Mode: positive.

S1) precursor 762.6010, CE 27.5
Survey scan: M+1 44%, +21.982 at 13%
60.0813 [10]
86.0966 [35]
91.9483 [10]
91.9548 [10]
125.0003 [10]
184.0740 [1000] C5H15NO4P+
Assignment: [M+H]+ of PC 34:0, C42H84NO8P (rule-based lipid annotation). Sum composition; the individual chains are not resolved. Elutes at 13.0 min.

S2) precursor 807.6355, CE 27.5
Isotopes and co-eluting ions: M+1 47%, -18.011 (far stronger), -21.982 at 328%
71.0736 [10]
86.0967 [261] C5H12N+
91.9508 [43]
146.9822 [245] C2H5NaO4P+
184.0740 [77]
364.3573 [12]
584.5766 [36]
602.5864 [12]
624.5712 [1000]
624.6575 [10]
748.5643 [296] C42H80NNaO6P+ (C3H9N lost)
807.6281 [39]
Assignment: Lipid SM 40:2;O2 (C45H89N2O6P, [M+Na]+); chains and positions are not fixed. Elutes at 13.3 min.

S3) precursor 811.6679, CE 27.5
57.0703 [10]
60.0811 [11]
86.0966 [108] C5H12N+
91.9535 [16]
125.0002 [14]
146.9823 [278]
147.9854 [14]
184.0739 [1000] C5H15NO4P+
606.5566 [55] C35H77NO4P+
627.5304 [12]
628.5371 [96]
752.5275 [24]
Assignment: Lipid SM 42:3;O2 (C47H91N2O6P, [M+H]+); chains and positions are not fixed. Elutes at 13.3 min.

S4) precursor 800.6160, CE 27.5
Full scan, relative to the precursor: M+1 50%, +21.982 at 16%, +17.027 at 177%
60.0813 [19]
72.8771 [10]
86.0967 [37]
91.1258 [12]
91.9489 [24]
91.9546 [22]
164.0090 [29]
184.0740 [1000] C5H15NO4P+
185.0772 [20]
361.9329 [15]
659.5372 [20]
Assignment: The ion is C45H87NO8P+. Class: Glycerophospholipids. Elutes at 13.2 min.

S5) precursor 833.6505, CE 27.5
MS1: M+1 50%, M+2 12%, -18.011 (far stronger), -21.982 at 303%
71.0730 [24]
86.0967 [302] C5H12N+
91.9483 [35]
91.9544 [36]
146.9822 [306] C2H5NaO4P+
184.0741 [31]
382.2254 [18]
534.8109 [20]
610.5837 [33]
650.4824 [26]
650.5887 [1000]
774.5817 [256] C44H82NNaO6P+ (C3H9N lost)
805.9180 [20]
833.6467 [25] C47H91N2NaO6P+ precursor
Assignment: Ion C47H91N2NaO6P+, likely [M+Na]+ of C47H91N2O6P; structure open. Class: Sphingolipids. Elutes at 13.3 min.

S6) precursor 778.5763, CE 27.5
67.0547 [117] C5H7+
81.0705 [174] C6H9+
91.0548 [188] C7H7+
91.9500 [249]
91.9555 [105]
93.0704 [181] C7H9+
95.0863 [144] C7H11+
97.0654 [98] C6H9O+
107.0863 [139] C8H11+
109.1019 [99] C8H13+
119.0861 [113] C9H11+
294.3176 [229] C20H40N+
387.2907 [1000] C25H39O3+
392.2933 [394]
Assignment: The ion is C45H81NO7P+. Class: Glycerophospholipids. Elutes at 13.3 min.

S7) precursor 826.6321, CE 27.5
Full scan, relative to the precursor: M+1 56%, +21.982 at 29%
86.0968 [88] C5H12N+
91.9495 [39]
91.9555 [22]
104.1069 [10]
111.0486 [10]
125.0003 [11]
162.9561 [99]
184.0740 [1000] C5H15NO4P+
185.0776 [20]
767.5173 [13]
Assignment: The ion is C47H89NO8P+. Class: Glycerophospholipids. Elutes at 13.2 min.

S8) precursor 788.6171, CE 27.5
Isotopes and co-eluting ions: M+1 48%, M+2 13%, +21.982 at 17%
86.0967 [36]
91.9526 [10]
125.0002 [10]
184.0740 [1000] C5H15NO4P+
Assignment: Ion C44H87NO8P+, likely [M+H]+ of C44H86NO8P; structure open. Class: Glycerophospholipids. Elutes at 13.1 min.

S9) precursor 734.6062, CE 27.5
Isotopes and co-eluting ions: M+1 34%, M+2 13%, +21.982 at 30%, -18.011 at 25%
86.0971 [46] C5H12N+
91.9538 [69]
184.0740 [1000] C5H15NO4P+
228.9375 [43]
308.3227 [40]
354.7181 [48]
365.1365 [44]
382.8759 [46]
463.9354 [43]
543.7138 [46]
Assignment: Level 3: PC O-33:0 | C41H84NO7P | [M+H]+. Sum composition; the individual chains are not resolved. Elutes at 13.3 min.

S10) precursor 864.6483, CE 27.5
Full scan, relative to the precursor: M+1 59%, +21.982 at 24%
86.0967 [47] C5H12N+
91.9473 [19]
91.9531 [42]
125.0002 [19]
146.9817 [15]
184.0740 [1000] C5H15NO4P+
294.2348 [10]
449.4796 [11]
526.1370 [11]
Assignment: phosphatidylcholine; PC 42:5; C50H90NO8P; [M+H]+. Elutes at 13.2 min.

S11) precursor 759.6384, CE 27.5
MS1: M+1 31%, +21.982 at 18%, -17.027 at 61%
54.0767 [10]
86.0967 [40]
91.9494 [41]
109.0783 [12]
125.0002 [14]
167.9520 [11]
184.0740 [1000] C5H15NO4P+
185.0770 [53]
Assignment: [M+H]+ of SM 38:1;O2, C43H87N2O6P (rule-based lipid annotation). Elutes at 13.2 min.

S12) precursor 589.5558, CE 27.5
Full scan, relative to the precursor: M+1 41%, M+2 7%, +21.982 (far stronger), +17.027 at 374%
54.9406 [149]
56.9297 [165]
57.0340 [308] C3H5O+
57.0706 [616] C4H9+
71.0858 [1000] C5H11+
85.1018 [442] C6H13+
91.9501 [768]
114.0996 [150]
Assignment: The ion is C39H73O3+. Elutes at 13.3 min.

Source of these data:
MS platform: Thermo Q Exactive Orbitrap
Sample metadata: run type: pooled QC; chromatography: Reversed phase; Thermo Acclaim C30 (150 x 2.1mm,3um); material: Blood (plasma)
Title: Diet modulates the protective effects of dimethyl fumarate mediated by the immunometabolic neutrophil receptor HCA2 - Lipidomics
